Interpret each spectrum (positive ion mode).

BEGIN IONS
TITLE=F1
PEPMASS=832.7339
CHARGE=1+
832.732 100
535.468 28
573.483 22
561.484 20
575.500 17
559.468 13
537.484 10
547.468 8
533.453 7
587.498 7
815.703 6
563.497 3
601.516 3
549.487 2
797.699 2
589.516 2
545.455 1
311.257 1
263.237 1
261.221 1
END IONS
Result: The ion is C52H98NO6+. Likely class: Glycerolipids. RT 10.1 min.
Peak formulas, by exact mass: 832.732 precursor; 797.699 C52H93O5+ (H2O + NH3 lost); 601.516 C39H69O4+; 589.516 C38H69O4+; 575.500 C37H67O4+; 573.483 C37H65O4+; 561.484 C36H65O4+; 559.468 C36H63O4+; 549.487 C35H65O4+; 547.468 C35H63O4+; 545.455 C35H61O4+; 537.484 C34H65O4+; 535.468 C34H63O4+; 533.453 C34H61O4+

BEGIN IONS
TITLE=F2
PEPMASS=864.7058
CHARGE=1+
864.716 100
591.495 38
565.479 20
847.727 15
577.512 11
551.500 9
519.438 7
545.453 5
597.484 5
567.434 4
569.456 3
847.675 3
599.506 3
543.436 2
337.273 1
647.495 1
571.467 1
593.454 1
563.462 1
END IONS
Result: Ion formula probably C55H94NO6+. RT 9.5 min.
Peak formulas, by exact mass: 864.716 precursor; 847.675 C55H91O6+ (NH3 lost); 597.484 C39H65O4+; 591.495 C37H67O5+; 569.456 C37H61O4+; 565.479 C35H65O5+; 551.500 C35H67O4+; 545.453 C35H61O4+; 519.438 C33H59O4+

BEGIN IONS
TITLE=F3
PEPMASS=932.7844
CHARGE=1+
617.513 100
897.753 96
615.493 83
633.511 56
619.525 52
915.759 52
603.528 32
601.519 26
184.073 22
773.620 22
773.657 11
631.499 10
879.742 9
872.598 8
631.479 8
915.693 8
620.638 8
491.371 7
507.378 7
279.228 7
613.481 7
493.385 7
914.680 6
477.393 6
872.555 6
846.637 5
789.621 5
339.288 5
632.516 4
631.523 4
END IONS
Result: The ion is C57H106NO8+. Likely class: Glycerolipids. RT 8.9 min.
Peak formulas, by exact mass: 915.759 C57H103O8+ (NH3 lost); 897.753 C57H101O7+ (H2O + NH3 lost); 879.742 C57H99O6+ (2 H2O + NH3 lost); 789.621 C48H85O8+; 773.657 C48H87NO6+•; 773.620 C47H83NO7+•; 633.511 C39H69O6+; 619.525 C39H71O5+; 617.513 C39H69O5+; 601.519 C39H69O4+; 491.371 C30H51O5+; 477.393 C30H53O4+; 339.288 C21H39O3+; 184.073 C9H12O4+•

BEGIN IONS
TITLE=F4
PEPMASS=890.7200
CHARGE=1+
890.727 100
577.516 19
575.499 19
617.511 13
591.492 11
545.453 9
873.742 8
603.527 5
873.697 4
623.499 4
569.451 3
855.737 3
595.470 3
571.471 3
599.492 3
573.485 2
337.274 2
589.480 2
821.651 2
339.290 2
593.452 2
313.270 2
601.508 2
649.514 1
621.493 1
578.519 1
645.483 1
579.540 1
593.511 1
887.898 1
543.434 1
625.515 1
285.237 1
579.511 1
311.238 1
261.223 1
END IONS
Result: Ion formula probably C57H96NO6+. RT 9.7 min.
Peak formulas, by exact mass: 890.727 precursor; 873.697 C57H93O6+ (NH3 lost); 649.514 C43H69O4+; 645.483 C43H65O4+; 625.515 C41H69O4+; 623.499 C41H67O4+; 617.511 C39H69O5+; 599.492 C38H65NO4+•; 595.470 C39H63O4+; 593.511 C37H69O5+; 593.452 C39H61O4+; 589.480 C37H65O5+; 579.511 C40H67O2+; 577.516 C37H69O4+; 575.499 C37H67O4+; 573.485 C37H65O4+; 571.471 C37H63O4+; 545.453 C35H61O4+; 339.290 C21H39O3+; 337.274 C21H37O3+; 311.238 C22H31O+; 261.223 C18H29O+

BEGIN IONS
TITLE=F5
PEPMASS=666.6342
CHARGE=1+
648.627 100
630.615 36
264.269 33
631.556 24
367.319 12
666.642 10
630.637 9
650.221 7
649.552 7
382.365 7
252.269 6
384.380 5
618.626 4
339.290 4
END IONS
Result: [M+H]+ of Cer 42:1;O3, C42H83NO4. RT 8.7 min.
Peak formulas, by exact mass: 666.642 precursor; 648.627 C42H82NO3+ (H2O lost); 630.615 C42H80NO2+ (2 H2O lost); 382.365 C24H48NO2+; 367.319 C23H43O3+; 339.290 C21H39O3+; 264.269 C18H34N+; 252.269 C17H34N+

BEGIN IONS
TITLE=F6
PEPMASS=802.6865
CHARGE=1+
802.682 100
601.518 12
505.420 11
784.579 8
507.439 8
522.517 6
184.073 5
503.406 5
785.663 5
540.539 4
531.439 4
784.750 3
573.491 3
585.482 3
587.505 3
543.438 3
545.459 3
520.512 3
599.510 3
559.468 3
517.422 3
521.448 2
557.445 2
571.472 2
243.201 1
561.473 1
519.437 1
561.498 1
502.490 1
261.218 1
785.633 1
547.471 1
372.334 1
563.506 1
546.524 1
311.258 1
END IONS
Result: Precursor ion composition C50H92NO6+; no structure assigned. RT 9.6 min.
Peak formulas, by exact mass: 802.682 precursor; 785.663 C50H89O6+ (NH3 lost); 601.518 C39H69O4+; 587.505 C38H67O4+; 573.491 C37H65O4+; 571.472 C37H63O4+; 563.506 C36H67O4+; 561.473 C35H63NO4+•; 559.468 C36H63O4+; 557.445 C35H59NO4+•; 547.471 C35H63O4+; 546.524 C36H68NO2+; 545.459 C35H61O4+; 543.438 C35H59O4+; 531.439 C34H59O4+; 522.517 C38H66+•; 520.512 C34H66NO2+; 519.437 C33H59O4+; 517.422 C33H57O4+; 507.439 C32H59O4+; 503.406 C32H55O4+; 311.258 C19H35O3+; 184.073 C9H12O4+•

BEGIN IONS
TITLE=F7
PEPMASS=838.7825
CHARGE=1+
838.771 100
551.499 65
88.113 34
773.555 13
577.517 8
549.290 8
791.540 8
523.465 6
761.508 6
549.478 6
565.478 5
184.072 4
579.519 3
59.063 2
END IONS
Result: The ion is C52H104NO6+. Likely class: Glycerolipids. RT 10.1 min.
Peak formulas, by exact mass: 551.499 C35H67O4+

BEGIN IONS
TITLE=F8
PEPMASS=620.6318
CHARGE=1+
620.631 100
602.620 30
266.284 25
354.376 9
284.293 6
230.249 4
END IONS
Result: The ion is C41H82NO2+. RT 8.8 min.
Peak formulas, by exact mass: 620.631 precursor; 602.620 C41H80NO+ (H2O lost); 284.293 C18H38NO+; 266.284 C18H36N+; 230.249 C14H32NO+

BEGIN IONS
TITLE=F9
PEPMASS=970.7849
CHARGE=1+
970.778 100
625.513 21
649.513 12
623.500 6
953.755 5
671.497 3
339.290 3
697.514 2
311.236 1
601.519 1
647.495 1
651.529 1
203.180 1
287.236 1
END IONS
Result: Level 3: TG 60:11 | C63H100O6 | [M+NH4]+. RT 10.1 min.
Peak formulas, by exact mass: 970.778 precursor; 953.755 C63H101O6+ (NH3 lost); 697.514 C47H69O4+; 651.529 C43H71O4+; 623.500 C41H67O4+; 601.519 C39H69O4+; 339.290 C21H39O3+; 311.236 C22H31O+; 203.180 C15H23+

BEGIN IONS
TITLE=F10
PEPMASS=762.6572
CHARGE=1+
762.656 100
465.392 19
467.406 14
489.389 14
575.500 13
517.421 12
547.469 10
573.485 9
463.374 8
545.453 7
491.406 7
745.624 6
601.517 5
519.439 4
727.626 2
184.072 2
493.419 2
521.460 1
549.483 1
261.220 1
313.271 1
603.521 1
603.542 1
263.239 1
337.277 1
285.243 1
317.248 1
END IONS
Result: The ion is C47H88NO6+. RT 9.4 min.
Peak formulas, by exact mass: 762.656 precursor; 727.626 C47H83O5+ (H2O + NH3 lost); 601.517 C39H69O4+; 575.500 C37H67O4+; 573.485 C37H65O4+; 549.483 C35H65O4+; 547.469 C35H63O4+; 545.453 C35H61O4+; 521.460 C33H61O4+; 519.439 C33H59O4+; 517.421 C33H57O4+; 491.406 C31H55O4+; 467.406 C29H55O4+; 465.392 C29H53O4+; 261.220 C18H29O+; 184.072 C9H12O4+•

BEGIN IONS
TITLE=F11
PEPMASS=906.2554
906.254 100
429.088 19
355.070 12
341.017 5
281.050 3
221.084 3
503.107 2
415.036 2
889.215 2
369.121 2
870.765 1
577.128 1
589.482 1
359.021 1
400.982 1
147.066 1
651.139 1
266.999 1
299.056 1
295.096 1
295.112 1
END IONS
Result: Unassigned. RT 9.4 min.

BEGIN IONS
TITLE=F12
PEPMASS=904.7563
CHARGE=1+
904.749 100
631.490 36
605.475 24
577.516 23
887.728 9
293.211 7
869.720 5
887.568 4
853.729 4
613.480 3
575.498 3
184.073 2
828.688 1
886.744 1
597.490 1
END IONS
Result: C55H98O8, [M+NH4]+: TG 52:4;O2 or an isomer (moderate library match). Compound class: triacylglycerol. RT 9.1 min.
Peak formulas, by exact mass: 904.749 precursor; 887.728 C55H99O8+ (NH3 lost); 631.490 C39H67O6+; 605.475 C37H65O6+; 577.516 C37H69O4+; 293.211 C18H29O3+

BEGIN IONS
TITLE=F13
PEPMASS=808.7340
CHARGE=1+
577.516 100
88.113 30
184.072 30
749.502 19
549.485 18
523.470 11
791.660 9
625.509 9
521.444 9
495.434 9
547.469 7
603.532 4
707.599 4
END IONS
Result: The ion is C50H98NO6+. Likely class: Glycerolipids. RT 9.6 min.
Peak formulas, by exact mass: 577.516 C37H69O4+; 549.485 C35H65O4+; 523.470 C33H63O4+; 184.072 C9H12O4+•

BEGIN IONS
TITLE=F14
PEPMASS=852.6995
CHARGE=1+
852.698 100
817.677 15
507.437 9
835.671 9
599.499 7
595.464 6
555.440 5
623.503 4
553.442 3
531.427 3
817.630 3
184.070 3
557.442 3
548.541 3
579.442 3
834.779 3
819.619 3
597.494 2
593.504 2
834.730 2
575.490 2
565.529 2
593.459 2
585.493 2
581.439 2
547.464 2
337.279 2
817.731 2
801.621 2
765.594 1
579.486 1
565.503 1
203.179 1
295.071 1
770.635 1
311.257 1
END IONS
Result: Level 4: C54H94NO6+. RT 9.7 min.
Peak formulas, by exact mass: 852.698 precursor; 623.503 C41H67O4+; 599.499 C39H67O4+; 593.504 C36H67NO5+•; 593.459 C39H61O4+; 581.439 C37H59NO4+•; 579.442 C38H59O4+; 575.490 C36H65NO4+•; 557.442 C35H59NO4+•; 555.440 C36H59O4+; 553.442 C33H61O6+; 548.541 C36H70NO2+; 531.427 C33H57NO4+•; 507.437 C32H59O4+; 337.279 C24H35N+•; 311.257 C19H35O3+; 203.179 C15H23+

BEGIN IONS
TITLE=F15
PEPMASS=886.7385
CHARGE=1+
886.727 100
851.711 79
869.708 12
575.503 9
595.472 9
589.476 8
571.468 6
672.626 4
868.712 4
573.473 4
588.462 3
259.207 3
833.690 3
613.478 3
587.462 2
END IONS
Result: Ion formula probably C55H100NO7+. RT 8.9 min.
Peak formulas, by exact mass: 851.711 C55H95O6+ (H2O + NH3 lost); 672.626 C44H82NO3+; 588.462 C36H62NO5+; 575.503 C37H67O4+; 573.473 C33H65O7+; 571.468 C37H63O4+

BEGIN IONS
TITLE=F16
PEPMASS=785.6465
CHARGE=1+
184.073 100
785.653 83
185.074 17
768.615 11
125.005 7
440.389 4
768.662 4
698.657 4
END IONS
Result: Fragments are those of a sphingomyelin. Mass fits SM 40:2;O2, C45H89N2O6P, as [M+H]+. RT 9.2 min.
Peak formulas, by exact mass: 785.653 precursor; 184.073 C5H15NO4P+

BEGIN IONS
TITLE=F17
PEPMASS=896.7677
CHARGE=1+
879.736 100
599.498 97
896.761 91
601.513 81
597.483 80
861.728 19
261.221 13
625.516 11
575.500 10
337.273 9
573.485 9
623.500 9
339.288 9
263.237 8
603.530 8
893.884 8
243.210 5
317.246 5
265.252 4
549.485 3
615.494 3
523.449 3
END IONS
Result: Formula only (level 4): ion C57H102NO6+; adduct uncertain. RT 10.1 min.
Peak formulas, by exact mass: 896.761 precursor; 861.728 C57H97O5+ (H2O + NH3 lost); 625.516 C41H69O4+; 623.500 C41H67O4+; 603.530 C39H71O4+; 597.483 C39H65O4+; 575.500 C37H67O4+; 573.485 C37H65O4+; 339.288 C21H39O3+; 337.273 C21H37O3+; 317.246 C21H33O2+; 263.237 C18H31O+; 261.221 C18H29O+; 243.210 C18H27+

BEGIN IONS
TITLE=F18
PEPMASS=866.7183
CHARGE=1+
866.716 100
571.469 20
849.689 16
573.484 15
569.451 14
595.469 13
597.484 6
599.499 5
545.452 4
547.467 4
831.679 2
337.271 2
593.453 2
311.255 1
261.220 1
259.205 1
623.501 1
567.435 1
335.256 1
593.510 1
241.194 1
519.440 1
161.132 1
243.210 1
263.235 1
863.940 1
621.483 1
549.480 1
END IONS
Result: The ion is C55H96NO6+. RT 9.7 min.
Peak formulas, by exact mass: 866.716 precursor; 623.501 C41H67O4+; 599.499 C39H67O4+; 597.484 C39H65O4+; 595.469 C39H63O4+; 593.510 C37H69O5+; 593.453 C39H61O4+; 573.484 C37H65O4+; 571.469 C37H63O4+; 547.467 C35H63O4+; 337.271 C21H37O3+; 335.256 C21H35O3+; 261.220 C18H29O+; 259.205 C18H27O+; 241.194 C18H25+

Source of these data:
Species: Homo sapiens
Time: visit 4
Clinical group: metabolic syndrome
Material: plasma
Dataset: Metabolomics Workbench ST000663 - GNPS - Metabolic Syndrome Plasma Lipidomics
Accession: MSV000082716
